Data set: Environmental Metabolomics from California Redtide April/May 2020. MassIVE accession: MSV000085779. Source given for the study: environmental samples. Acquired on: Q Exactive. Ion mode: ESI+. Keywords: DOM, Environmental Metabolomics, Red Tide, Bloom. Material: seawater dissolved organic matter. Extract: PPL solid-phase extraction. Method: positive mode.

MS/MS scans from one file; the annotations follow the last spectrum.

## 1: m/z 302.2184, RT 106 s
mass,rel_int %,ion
302.2171,38.77,precursor
285.1917,9.61,C13H25N4O3+ loss of NH3
213.1596,21.20,C11H21N2O2+ loss of C2H7N3O
203.1391,6.81,C9H19N2O3+ loss of C4H9N3
185.1647,67.77,C10H21N2O+
130.0863,14.64,C6H12NO2+
129.1023,8.73,C6H13N2O+
116.0708,12.99,C5H10NO2+
86.0969,100.00,C5H12N+
84.0813,21.72,C5H10N+
## 2: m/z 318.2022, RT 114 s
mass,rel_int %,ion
201.1232,24.30,C9H17N2O3+
199.1440,32.57,C10H19N2O2+
187.1076,8.86,C8H15N2O3+
173.1284,35.52,C8H17N2O2+
171.1491,100.00,C9H19N2O+
120.0657,19.97,C4H10NO3+
116.0708,10.00,C5H10NO2+
110.0715,13.07,C5H8N3+
86.0970,23.60,C5H12N+
84.0813,10.41,C5H10N+
## 3: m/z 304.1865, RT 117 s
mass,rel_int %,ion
215.1389,29.35,C10H19N2O3+ loss of C3H7NO2
191.1025,38.92,C7H15N2O4+
187.1440,54.74,C9H19N2O2+
173.1283,41.48,C8H17N2O2+
173.0921,24.44,C7H13N2O3+
159.1127,38.50,C7H15N2O2+
157.1335,12.15,C8H17N2O+
145.0970,21.48,C6H13N2O2+
142.1226,21.74,C8H16NO+
86.0969,100.00,C5H12N+

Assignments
1 (302.2184): Likely formula C13H27N5O3 ([M+H]+, ion C13H28N5O3+).
2 (318.2022): Likely formula C14H27N3O5 ([M+H]+, ion C14H28N3O5+).
3 (304.1865): Likely formula C13H25N3O5 ([M+H]+, ion C13H26N3O5+). Confidence 1.00.
